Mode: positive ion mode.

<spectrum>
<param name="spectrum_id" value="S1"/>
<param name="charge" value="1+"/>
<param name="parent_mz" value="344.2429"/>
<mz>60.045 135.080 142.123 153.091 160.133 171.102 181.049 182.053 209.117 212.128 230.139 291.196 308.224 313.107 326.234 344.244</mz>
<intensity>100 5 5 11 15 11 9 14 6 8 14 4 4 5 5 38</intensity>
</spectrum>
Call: Ion formula probably C18H34NO5+. Estimated probability 0.54. Observed at 209 s.
Peaks:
  60.045 C2H6NO+
  135.080 C9H11O+
  142.123 C8H16NO+
  153.091 C9H13O2+ (loss of C9H21NO3)
  160.133 C8H18NO2+ (loss of C10H16O3)
  171.102 C9H15O3+ (loss of C9H19NO2)
  181.049 C9H9O4+ (loss of C9H25NO)
  212.128 C11H18NO3+ (loss of C7H16O2)
  230.139 C11H20NO4+ (loss of C7H14O)
  291.196 C18H27O3+ (loss of 2 H2O + NH3)
  344.244 precursor

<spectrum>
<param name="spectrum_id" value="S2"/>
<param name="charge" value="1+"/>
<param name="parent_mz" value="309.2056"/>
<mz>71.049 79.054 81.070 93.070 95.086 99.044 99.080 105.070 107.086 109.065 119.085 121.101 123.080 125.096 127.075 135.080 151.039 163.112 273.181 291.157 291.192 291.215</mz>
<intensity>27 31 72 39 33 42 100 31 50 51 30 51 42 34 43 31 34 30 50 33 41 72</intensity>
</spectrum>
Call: The ion is C18H29O4+. Estimated probability 1.00. Observed at 210 s.
Peaks:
  71.049 C4H7O+
  79.054 C6H7+
  81.070 C6H9+
  93.070 C7H9+
  95.086 C7H11+
  99.044 C5H7O2+
  99.080 C6H11O+
  105.070 C8H9+
  107.086 C8H11+
  109.065 C7H9O+
  119.085 C9H11+ (loss of C9H18O4)
  121.101 C9H13+ (loss of C9H16O4)
  123.080 C8H11O+ (loss of C10H18O3)
  125.096 C8H13O+ (loss of C10H16O3)
  127.075 C7H11O2+ (loss of C11H18O2)
  135.080 C9H11O+ (loss of C9H18O3)
  151.039 C8H7O3+ (loss of C10H22O)
  163.112 C11H15O+ (loss of C7H14O3)

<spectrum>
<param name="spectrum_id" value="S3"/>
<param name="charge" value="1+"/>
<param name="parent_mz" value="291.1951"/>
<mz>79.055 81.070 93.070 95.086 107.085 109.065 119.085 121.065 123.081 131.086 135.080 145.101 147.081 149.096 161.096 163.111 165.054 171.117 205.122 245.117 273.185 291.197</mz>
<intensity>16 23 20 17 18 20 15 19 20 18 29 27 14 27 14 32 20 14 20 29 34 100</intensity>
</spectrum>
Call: The ion is C18H27O3+. Estimated probability 1.00. Observed at 210 s.
Peaks:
  79.055 C6H7+
  81.070 C6H9+
  93.070 C7H9+ (loss of C11H18O3)
  95.086 C7H11+ (loss of C11H16O3)
  107.085 C8H11+ (loss of C10H16O3)
  109.065 C7H9O+ (loss of C11H18O2)
  119.085 C9H11+ (loss of C9H16O3)
  121.065 C8H9O+ (loss of C10H18O2)
  123.081 C8H11O+ (loss of C10H16O2)
  131.086 C10H11+ (loss of C8H16O3)
  135.080 C9H11O+ (loss of C9H16O2)
  145.101 C11H13+ (loss of C7H14O3)
  147.081 C10H11O+ (loss of C8H16O2)
  149.096 C10H13O+ (loss of C8H14O2)
  161.096 C11H13O+ (loss of C7H14O2)
  163.111 C11H15O+ (loss of C7H12O2)
  165.054 C9H9O3+ (loss of C9H18)
  171.117 C13H15+ (loss of C5H12O3)
  205.122 C13H17O2+ (loss of C5H10O)
  273.185 C18H25O2+ (loss of H2O)
  291.197 precursor

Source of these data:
Source given for the study: environmental samples
MS platform: Q Exactive
Preparation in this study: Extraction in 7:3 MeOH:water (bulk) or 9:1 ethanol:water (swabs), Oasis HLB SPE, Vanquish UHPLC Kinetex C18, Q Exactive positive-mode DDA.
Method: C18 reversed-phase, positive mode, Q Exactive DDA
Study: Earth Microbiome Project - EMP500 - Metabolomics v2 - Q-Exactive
